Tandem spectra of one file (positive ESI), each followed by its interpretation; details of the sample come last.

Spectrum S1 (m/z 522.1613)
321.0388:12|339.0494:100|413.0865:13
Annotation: No annotation. Elutes at 238 s.

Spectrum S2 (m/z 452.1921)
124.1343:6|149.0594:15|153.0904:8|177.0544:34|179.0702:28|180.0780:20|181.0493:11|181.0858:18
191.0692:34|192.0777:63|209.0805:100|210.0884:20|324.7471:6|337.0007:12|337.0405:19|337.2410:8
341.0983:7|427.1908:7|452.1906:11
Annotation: Ion C22H30NO9+, likely [M+NH4]+ of C22H26O9; structure open. Estimated probability 0.92. Elutes at 245 s.
Annotated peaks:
- 149.0594: C9H9O2+
- 153.0904: C9H13O2+
- 177.0544: C10H9O3+
- 179.0702: C10H11O3+
- 180.0780: C10H12O3+•
- 181.0493: C9H9O4+
- 181.0858: C10H13O3+
- 192.0777: C11H12O3+•
- 209.0805: C11H13O4+
- 210.0884: C11H14O4+•
- 452.1906: C22H30NO9+ (precursor)

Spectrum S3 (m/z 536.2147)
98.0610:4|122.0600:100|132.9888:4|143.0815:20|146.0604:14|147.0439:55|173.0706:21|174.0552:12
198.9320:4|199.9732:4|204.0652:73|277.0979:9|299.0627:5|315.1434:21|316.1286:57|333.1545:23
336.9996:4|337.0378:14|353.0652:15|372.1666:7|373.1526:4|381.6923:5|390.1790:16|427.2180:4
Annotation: Unassigned. Elutes at 251 s.

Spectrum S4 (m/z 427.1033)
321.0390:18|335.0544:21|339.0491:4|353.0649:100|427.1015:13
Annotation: Ion formula C22H19O9+; adduct and structure open. Estimated probability 0.97. Elutes at 255 s.
Annotated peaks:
- 335.0544: C19H11O6+ (loss of C3H8O3)
- 353.0649: C19H13O7+ (loss of C3H6O2)
- 427.1015: C22H19O9+ (precursor)

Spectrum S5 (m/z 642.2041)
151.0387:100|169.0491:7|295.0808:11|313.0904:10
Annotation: Ion C28H36NO16+, likely [M+NH4]+ of C28H32O16; structure open. Estimated probability 0.98. Elutes at 258 s.
Possible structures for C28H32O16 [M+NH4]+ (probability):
- COc1cc2ccc1OC1OC(COC(=O)c3ccc(c(OC)c3)OC3OC(COC2=O)C(O)C(O)C3O)C(O)C(O)C1O: 37%
- not listed: 63%
Annotated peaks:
- 151.0387: C8H7O3+
- 169.0491: C8H9O4+
- 295.0808: C14H15O7+

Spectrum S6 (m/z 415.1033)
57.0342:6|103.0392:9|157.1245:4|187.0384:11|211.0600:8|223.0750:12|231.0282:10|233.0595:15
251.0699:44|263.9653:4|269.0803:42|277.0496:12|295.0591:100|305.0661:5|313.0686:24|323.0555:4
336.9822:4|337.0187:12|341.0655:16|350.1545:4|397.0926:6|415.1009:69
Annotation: Ion formula C21H19O9+; adduct and structure open. Estimated probability 0.99. Elutes at 273 s.
Annotated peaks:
- 57.0342: C3H5O+
- 103.0392: C4H7O3+
- 187.0384: C11H7O3+
- 211.0600: C10H11O5+
- 223.0750: C15H11O2+ (loss of C6H8O7)
- 231.0282: C12H7O5+ (loss of C9H12O4)
- 233.0595: C16H9O2+ (loss of C5H10O7)
- 251.0699: C16H11O3+ (loss of C5H8O6)
- 269.0803: C16H13O4+ (loss of C5H6O5)
- 277.0496: C17H9O4+ (loss of C4H10O5)
- 295.0591: C17H11O5+ (loss of C4H8O4)
- 305.0661: C15H13O7+ (loss of C6H6O2)
- 341.0655: C18H13O7+ (loss of C3H6O2)
- 397.0926: C21H17O8+ (loss of H2O)
- 415.1009: C21H19O9+ (precursor)

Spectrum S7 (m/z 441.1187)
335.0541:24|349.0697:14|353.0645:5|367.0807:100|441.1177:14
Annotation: Ion formula C23H21O9+; adduct and structure open. Estimated probability 0.99. Elutes at 281 s.
Annotated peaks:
- 335.0541: C19H11O6+ (loss of C4H10O3)
- 349.0697: C20H13O6+ (loss of C3H8O3)
- 353.0645: C19H13O7+ (loss of C4H8O2)
- 367.0807: C20H15O7+ (loss of C3H6O2)
- 441.1177: C23H21O9+ (precursor)

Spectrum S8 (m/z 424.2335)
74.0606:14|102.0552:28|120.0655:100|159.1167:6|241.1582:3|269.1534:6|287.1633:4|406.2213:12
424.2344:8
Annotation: Ion formula C22H34NO7+; adduct and structure open. Estimated probability 0.97. Elutes at 290 s.
Annotated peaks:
- 74.0606: C3H8NO+
- 102.0552: C4H8NO2+
- 120.0655: C4H10NO3+
- 159.1167: C12H15+
- 406.2213: C22H32NO6+ (loss of H2O)
- 424.2344: C22H34NO7+ (precursor)

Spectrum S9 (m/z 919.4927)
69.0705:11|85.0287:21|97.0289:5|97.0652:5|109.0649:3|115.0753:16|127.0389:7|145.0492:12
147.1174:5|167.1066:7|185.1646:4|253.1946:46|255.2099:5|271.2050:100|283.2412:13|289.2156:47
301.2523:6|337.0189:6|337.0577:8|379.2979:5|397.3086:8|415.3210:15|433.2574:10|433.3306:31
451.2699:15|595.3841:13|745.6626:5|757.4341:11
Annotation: Ion formula C45H75O19+; adduct and structure open. Class: Steroids and steroid derivatives. Estimated probability 0.99. Elutes at 290 s.
Possible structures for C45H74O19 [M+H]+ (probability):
- CC(CCC1(O)OC2CC3C4CC=C5CC(OC6OC(CO)C(OC7OC(CO)C(O)C(O)C7O)C(O)C6O)CCC5(C)C4CCC3(C)C2C1C)COC1OC(CO)C(O)C(O)C1O: 4%
- Melongoside O, CC(CCC1(O)OC2CC3C4CC=C5CC(OC6OC(CO)C(O)C(OC7OC(CO)C(O)C(O)C7O)C6O)CCC5(C)C4CCC3(C)C2C1C)COC1OC(CO)C(O)C(O)C1O: 4%
- CC(CCC1(O)OC2CC3C4CC=C5CC(OC6OC(CO)C(O)C(O)C6OC6OC(CO)C(O)C(O)C6O)CCC5(C)C4CCC3(C)C2C1C)COC1OC(CO)C(O)C(O)C1O: 3%
- not listed: 89%
Annotated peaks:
- 69.0705: C5H9+
- 85.0287: C4H5O2+
- 97.0289: C5H5O2+
- 97.0652: C6H9O+
- 115.0753: C6H11O2+
- 127.0389: C6H7O3+
- 145.0492: C6H9O4+
- 147.1174: C11H15+
- 167.1066: C10H15O2+
- 253.1946: C19H25+
- 255.2099: C19H27+
- 271.2050: C19H27O+
- 283.2412: C21H31+
- 289.2156: C19H29O2+
- 301.2523: C21H33O+
- 337.0189: C14H9O10+
- 379.2979: C27H39O+
- 397.3086: C27H41O2+
- 415.3210: C27H43O3+
- 433.2574: C25H37O6+
- 433.3306: C27H45O4+
- 451.2699: C25H39O7+
- 595.3841: C33H55O9+
- 757.4341: C39H65O14+ (loss of C6H10O5)

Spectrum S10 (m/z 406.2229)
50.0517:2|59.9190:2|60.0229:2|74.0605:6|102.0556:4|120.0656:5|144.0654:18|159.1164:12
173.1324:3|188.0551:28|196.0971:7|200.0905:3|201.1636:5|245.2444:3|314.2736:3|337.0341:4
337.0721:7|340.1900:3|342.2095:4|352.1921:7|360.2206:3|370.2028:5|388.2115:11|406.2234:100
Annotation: Ion C22H32NO6+, likely [M+H]+ of C22H31NO6; structure open. Estimated probability 0.96. Elutes at 291 s.
Possible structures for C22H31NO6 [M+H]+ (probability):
- Pallidorosetin B, CN1C(=O)C(=C(O)C2(C)C(C=CCO)C=CC3CC(CO)CCC32)C(=O)C1CO: 48%
- not listed: 52%
Annotated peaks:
- 74.0605: C3H8NO+
- 102.0556: C4H8NO2+
- 120.0656: C4H10NO3+
- 144.0654: C6H10NO3+
- 159.1164: C12H15+
- 173.1324: C13H17+
- 188.0551: C7H10NO5+
- 196.0971: C10H14NO3+
- 201.1636: C15H21+
- 340.1900: C21H26NO3+ (loss of CH6O3)
- 352.1921: C22H26NO3+ (loss of 3 H2O)
- 370.2028: C22H28NO4+ (loss of 2 H2O)
- 388.2115: C22H30NO5+ (loss of H2O)
- 406.2234: C22H32NO6+ (precursor)

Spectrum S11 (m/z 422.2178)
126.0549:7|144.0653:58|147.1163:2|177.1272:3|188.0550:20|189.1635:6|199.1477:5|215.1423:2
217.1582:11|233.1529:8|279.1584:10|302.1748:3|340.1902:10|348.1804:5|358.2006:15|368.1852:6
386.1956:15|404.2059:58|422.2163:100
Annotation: Ion C22H32NO7+, likely [M+H]+ of C22H31NO7; structure open. Estimated probability 0.97. Elutes at 299 s.
Annotated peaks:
- 126.0549: C6H8NO2+
- 144.0653: C6H10NO3+
- 177.1272: C12H17O+
- 188.0550: C7H10NO5+
- 189.1635: C14H21+
- 199.1477: C15H19+
- 217.1582: C15H21O+
- 233.1529: C15H21O2+ (loss of C7H11NO5)
- 279.1584: C16H23O4+ (loss of C6H9NO3)
- 302.1748: C18H24NO3+ (loss of C4H8O4)
- 340.1902: C21H26NO3+ (loss of CH6O4)
- 348.1804: C19H26NO5+ (loss of C3H6O2)
- 358.2006: C21H28NO4+ (loss of CH2O2 + H2O)
- 368.1852: C22H26NO4+ (loss of 3 H2O)
- 386.1956: C22H28NO5+ (loss of 2 H2O)
- 404.2059: C22H30NO6+ (loss of H2O)
- 422.2163: C22H32NO7+ (precursor)

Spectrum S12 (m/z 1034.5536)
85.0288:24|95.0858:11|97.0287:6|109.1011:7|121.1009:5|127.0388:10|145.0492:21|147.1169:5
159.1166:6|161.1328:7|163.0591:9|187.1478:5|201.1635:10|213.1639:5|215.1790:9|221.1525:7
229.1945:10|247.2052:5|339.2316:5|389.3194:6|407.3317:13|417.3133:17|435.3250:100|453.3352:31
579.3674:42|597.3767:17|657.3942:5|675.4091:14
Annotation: Ion C50H84NO21+, likely [M+NH4]+ of C50H80O21; structure open. Estimated probability 0.99. Elutes at 305 s.
Annotated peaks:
- 85.0288: C4H5O2+
- 95.0858: C7H11+
- 97.0287: C5H5O2+
- 109.1011: C8H13+
- 121.1009: C9H13+
- 127.0388: C6H7O3+
- 145.0492: C6H9O4+
- 147.1169: C11H15+
- 159.1166: C12H15+
- 161.1328: C12H17+
- 187.1478: C14H19+
- 201.1635: C15H21+
- 213.1639: C16H21+
- 215.1790: C16H23+
- 229.1945: C17H25+
- 247.2052: C17H27O+
- 339.2316: C23H31O2+
- 389.3194: C29H41+
- 407.3317: C29H43O+
- 435.3250: C30H43O2+
- 453.3352: C30H45O3+
- 597.3767: C36H53O7+
- 675.4091: C38H59O10+

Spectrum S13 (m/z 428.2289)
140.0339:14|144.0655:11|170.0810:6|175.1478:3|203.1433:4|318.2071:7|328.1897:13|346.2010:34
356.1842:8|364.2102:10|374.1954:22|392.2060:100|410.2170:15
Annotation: Ion formula C21H34NO8+; adduct and structure open. Estimated probability 0.96. Elutes at 308 s.
Annotated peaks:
- 140.0339: C6H6NO3+
- 144.0655: C6H10NO3+
- 170.0810: C8H12NO3+
- 203.1433: C14H19O+
- 318.2071: C19H28NO3+ (loss of C2H6O5)
- 328.1897: C20H26NO3+ (loss of CH8O5)
- 346.2010: C20H28NO4+ (loss of CH6O4)
- 374.1954: C21H28NO5+ (loss of 3 H2O)
- 392.2060: C21H30NO6+ (loss of 2 H2O)
- 410.2170: C21H32NO7+ (loss of H2O)

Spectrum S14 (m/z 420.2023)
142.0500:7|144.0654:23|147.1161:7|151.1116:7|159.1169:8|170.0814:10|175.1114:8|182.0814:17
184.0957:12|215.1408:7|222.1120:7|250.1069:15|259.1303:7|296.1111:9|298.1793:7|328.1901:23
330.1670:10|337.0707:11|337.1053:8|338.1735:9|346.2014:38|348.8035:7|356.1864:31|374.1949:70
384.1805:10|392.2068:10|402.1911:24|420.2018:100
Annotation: Ion C22H30NO7+, likely [M+H]+ of C22H29NO7; structure open. Estimated probability 0.73. Elutes at 313 s.
Annotated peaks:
- 142.0500: C6H8NO3+
- 144.0654: C6H10NO3+
- 147.1161: C11H15+
- 151.1116: C10H15O+
- 159.1169: C12H15+
- 170.0814: C8H12NO3+
- 175.1114: C12H15O+
- 182.0814: C9H12NO3+
- 222.1120: C12H16NO3+ (loss of C10H14O4)
- 250.1069: C13H16NO4+ (loss of C9H14O3)
- 298.1793: C19H24NO2+ (loss of C3H6O5)
- 328.1901: C20H26NO3+ (loss of C2H4O4)
- 330.1670: C16H26O7+•
- 338.1735: C18H26O6+•
- 346.2014: C20H28NO4+ (loss of C2H2O3)
- 356.1864: C21H26NO4+ (loss of CH2O2 + H2O)
- 374.1949: C21H28NO5+ (loss of CH2O2)
- 384.1805: C22H26NO5+ (loss of 2 H2O)
- 392.2068: C21H30NO6+ (loss of CO)
- 402.1911: C22H28NO6+ (loss of H2O)
- 420.2018: C22H30NO7+ (precursor)

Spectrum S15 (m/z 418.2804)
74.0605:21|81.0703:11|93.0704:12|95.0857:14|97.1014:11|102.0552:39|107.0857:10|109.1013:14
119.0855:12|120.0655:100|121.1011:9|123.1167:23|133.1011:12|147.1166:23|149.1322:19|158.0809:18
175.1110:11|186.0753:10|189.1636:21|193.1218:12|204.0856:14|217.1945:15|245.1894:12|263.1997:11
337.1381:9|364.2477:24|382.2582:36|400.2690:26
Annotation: Ion formula C21H40NO7+; adduct and structure open. Estimated probability 0.99. Elutes at 318 s.
Annotated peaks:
- 74.0605: C3H8NO+
- 81.0703: C6H9+
- 93.0704: C7H9+
- 95.0857: C7H11+
- 97.1014: C7H13+
- 102.0552: C4H8NO2+
- 107.0857: C8H11+
- 109.1013: C8H13+
- 119.0855: C9H11+
- 120.0655: C4H10NO3+
- 121.1011: C9H13+
- 123.1167: C9H15+
- 133.1011: C10H13+
- 147.1166: C11H15+
- 149.1322: C11H17+
- 158.0809: C7H12NO3+
- 175.1110: C12H15O+
- 186.0753: C8H12NO4+
- 189.1636: C14H21+
- 193.1218: C12H17O2+
- 217.1945: C16H25+
- 364.2477: C21H34NO4+ (loss of 3 H2O)
- 382.2582: C21H36NO5+ (loss of 2 H2O)
- 400.2690: C21H38NO6+ (loss of H2O)

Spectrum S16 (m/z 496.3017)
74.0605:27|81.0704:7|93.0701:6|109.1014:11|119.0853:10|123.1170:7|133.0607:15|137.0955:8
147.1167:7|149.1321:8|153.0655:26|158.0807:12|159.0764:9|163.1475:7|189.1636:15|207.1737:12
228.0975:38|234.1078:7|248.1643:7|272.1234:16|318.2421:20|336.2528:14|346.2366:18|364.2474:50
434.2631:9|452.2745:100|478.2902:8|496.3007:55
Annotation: Ion formula C25H42N3O7+; adduct and structure open. This ion alone may not settle the call. Estimated probability 0.91. Elutes at 326 s.
Annotated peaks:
- 74.0605: C3H8NO+
- 81.0704: C6H9+
- 93.0701: C7H9+
- 109.1014: C8H13+
- 119.0853: C9H11+
- 123.1170: C9H15+
- 133.0607: C4H9N2O3+
- 137.0955: C9H13O+
- 147.1167: C11H15+
- 149.1321: C11H17+
- 153.0655: C7H9N2O2+
- 158.0807: C7H12NO3+
- 159.0764: C6H11N2O3+
- 163.1475: C12H19+
- 189.1636: C14H21+
- 207.1737: C14H23O+
- 228.0975: C9H14N3O4+
- 234.1078: C8H16N3O5+
- 248.1643: C15H22NO2+
- 272.1234: C11H18N3O5+
- 318.2421: C20H32NO2+ (loss of C5H10N2O5)
- 336.2528: C20H34NO3+ (loss of C5H8N2O4)
- 346.2366: C21H32NO3+ (loss of C4H10N2O4)
- 364.2474: C21H34NO4+ (loss of C4H8N2O3)
- 452.2745: C23H38N3O6+ (loss of C2H4O)
- 478.2902: C25H40N3O6+ (loss of H2O)
- 496.3007: C25H42N3O7+ (precursor)

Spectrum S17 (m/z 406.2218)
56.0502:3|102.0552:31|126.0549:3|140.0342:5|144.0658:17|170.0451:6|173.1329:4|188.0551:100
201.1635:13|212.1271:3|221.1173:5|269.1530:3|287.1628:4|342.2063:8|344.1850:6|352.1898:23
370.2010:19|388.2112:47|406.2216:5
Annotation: Ion C22H32NO6+, likely [M+H]+ of C22H31NO6; structure open. Estimated probability 0.94. Elutes at 328 s.
Possible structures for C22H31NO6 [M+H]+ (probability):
- Pallidorosetin B, CN1C(=O)C(=C(O)C2(C)C(C=CCO)C=CC3CC(CO)CCC32)C(=O)C1CO: 8%
- CC1CCC2C(C=CC(C3C(C)[O+]3[O-])C2(C)C(O)=C2C(=O)C(CO)N(C)C2=O)C1: 3%
- not listed: 89%
Annotated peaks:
- 102.0552: C4H8NO2+
- 140.0342: C6H6NO3+
- 144.0658: C6H10NO3+
- 170.0451: C7H8NO4+
- 173.1329: C13H17+
- 188.0551: C7H10NO5+
- 201.1635: C15H21+
- 221.1173: C13H17O3+ (loss of C9H15NO3)
- 342.2063: C21H28NO3+ (loss of CH2O2 + H2O)
- 344.1850: C20H26NO4+ (loss of C2H6O2)
- 352.1898: C22H26NO3+ (loss of 3 H2O)
- 370.2010: C22H28NO4+ (loss of 2 H2O)
- 388.2112: C22H30NO5+ (loss of H2O)
- 406.2216: C22H32NO6+ (precursor)

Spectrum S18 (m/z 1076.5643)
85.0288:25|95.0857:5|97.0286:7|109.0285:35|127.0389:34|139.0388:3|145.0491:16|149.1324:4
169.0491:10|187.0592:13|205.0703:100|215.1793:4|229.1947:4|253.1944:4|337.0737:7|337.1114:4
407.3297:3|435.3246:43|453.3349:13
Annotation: Ion C52H86NO22+, likely [M+NH4]+ of C52H82O22; structure open. Estimated probability 0.95. Elutes at 329 s.
Annotated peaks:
- 85.0288: C4H5O2+
- 95.0857: C7H11+
- 97.0286: C5H5O2+
- 109.0285: C6H5O2+
- 127.0389: C6H7O3+
- 145.0491: C6H9O4+
- 169.0491: C8H9O4+
- 205.0703: C8H13O6+
- 215.1793: C16H23+
- 435.3246: C30H43O2+
- 453.3349: C30H45O3+

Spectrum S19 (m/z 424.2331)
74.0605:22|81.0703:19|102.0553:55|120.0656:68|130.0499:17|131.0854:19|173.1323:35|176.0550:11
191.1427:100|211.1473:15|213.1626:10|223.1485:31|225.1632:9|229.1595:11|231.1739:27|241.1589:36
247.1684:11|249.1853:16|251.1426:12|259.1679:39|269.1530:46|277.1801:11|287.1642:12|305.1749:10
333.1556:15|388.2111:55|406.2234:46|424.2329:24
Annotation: Ion formula C22H34NO7+; adduct and structure open. Estimated probability 0.99. Elutes at 336 s.
Annotated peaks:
- 74.0605: C3H8NO+
- 81.0703: C6H9+
- 102.0553: C4H8NO2+
- 120.0656: C4H10NO3+
- 130.0499: C5H8NO3+
- 131.0854: C10H11+
- 173.1323: C13H17+
- 176.0550: C6H10NO5+
- 191.1427: C13H19O+
- 211.1473: C16H19+
- 223.1485: C17H19+
- 225.1632: C17H21+ (loss of C5H13NO7)
- 229.1595: C16H21O+ (loss of C6H13NO6)
- 231.1739: C16H23O+ (loss of C6H11NO6)
- 241.1589: C17H21O+ (loss of C5H13NO6)
- 247.1684: C16H23O2+ (loss of C6H11NO5)
- 249.1853: C16H25O2+ (loss of C6H9NO5)
- 277.1801: C17H25O3+ (loss of C5H9NO4)
- 287.1642: C18H23O3+ (loss of C4H11NO4)
- 305.1749: C18H25O4+ (loss of C4H9NO3)
- 388.2111: C22H30NO5+ (loss of 2 H2O)
- 406.2234: C22H32NO6+ (loss of H2O)
- 424.2329: C22H34NO7+ (precursor)

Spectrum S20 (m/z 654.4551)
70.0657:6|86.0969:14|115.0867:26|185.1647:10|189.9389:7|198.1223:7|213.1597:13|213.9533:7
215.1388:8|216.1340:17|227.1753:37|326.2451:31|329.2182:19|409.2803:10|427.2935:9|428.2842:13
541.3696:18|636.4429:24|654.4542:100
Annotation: Ion C32H60N7O7+, likely [M+H]+ of C32H59N7O7; structure open. Class: Carboxylic acids and derivatives. Estimated probability 0.97. Elutes at 337 s.
Annotated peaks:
- 70.0657: C4H8N+
- 86.0969: C5H12N+
- 115.0867: C5H11N2O+
- 185.1647: C10H21N2O+
- 198.1223: C7H14N6O+•
- 213.1597: C11H21N2O2+
- 215.1388: C10H19N2O3+
- 216.1340: C9H18N3O3+
- 227.1753: C12H23N2O2+
- 326.2451: C17H32N3O3+
- 329.2182: C15H29N4O4+
- 409.2803: C21H37N4O4+
- 428.2842: C15H38N7O7+
- 541.3696: C26H49N6O6+ (loss of C6H11NO)
- 636.4429: C32H58N7O6+ (loss of H2O)
- 654.4542: C32H60N7O7+ (precursor)

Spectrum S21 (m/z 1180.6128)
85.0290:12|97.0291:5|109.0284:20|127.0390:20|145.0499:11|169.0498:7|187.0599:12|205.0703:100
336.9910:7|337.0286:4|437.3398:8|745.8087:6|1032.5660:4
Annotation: Ion C56H94NO25+, likely [M+NH4]+ of C56H90O25; structure open. Class: Prenol lipids. Estimated probability 0.92. Elutes at 342 s.
Annotated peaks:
- 85.0290: C4H5O2+
- 97.0291: C5H5O2+
- 109.0284: C6H5O2+
- 127.0390: C6H7O3+
- 145.0499: C6H9O4+
- 169.0498: C8H9O4+
- 187.0599: C8H11O5+
- 205.0703: C8H13O6+
- 437.3398: C30H45O2+

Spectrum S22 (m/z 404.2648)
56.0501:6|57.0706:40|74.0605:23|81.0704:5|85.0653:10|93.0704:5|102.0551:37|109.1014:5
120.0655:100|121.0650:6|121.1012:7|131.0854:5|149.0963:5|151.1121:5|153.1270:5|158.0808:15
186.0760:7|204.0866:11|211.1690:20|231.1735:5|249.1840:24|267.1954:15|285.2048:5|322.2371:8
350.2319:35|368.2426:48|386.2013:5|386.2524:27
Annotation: Ion C20H38NO7+, likely [M+H]+ of C20H37NO7; structure open. Class: Carboxylic acids and derivatives. Estimated probability 0.99. Elutes at 343 s.
Annotated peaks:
- 56.0501: C3H6N+
- 57.0706: C4H9+
- 74.0605: C3H8NO+
- 81.0704: C6H9+
- 85.0653: C5H9O+
- 93.0704: C7H9+
- 102.0551: C4H8NO2+
- 109.1014: C8H13+
- 120.0655: C4H10NO3+
- 121.0650: C8H9O+
- 121.1012: C9H13+
- 131.0854: C10H11+
- 149.0963: C10H13O+
- 151.1121: C10H15O+
- 153.1270: C10H17O+
- 158.0808: C7H12NO3+
- 186.0760: C8H12NO4+
- 204.0866: C8H14NO5+
- 211.1690: C13H23O2+ (loss of C7H15NO5)
- 267.1954: C16H27O3+ (loss of C4H11NO4)
- 322.2371: C19H32NO3+ (loss of CH6O4)
- 350.2319: C20H32NO4+ (loss of 3 H2O)
- 368.2426: C20H34NO5+ (loss of 2 H2O)
- 386.2524: C20H36NO6+ (loss of H2O)

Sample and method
Source: Neoregelia carolinae
Mass spectrometer: Orbitrap Fusion
Setting: botanical garden, adult live plants
Material: stem
Title: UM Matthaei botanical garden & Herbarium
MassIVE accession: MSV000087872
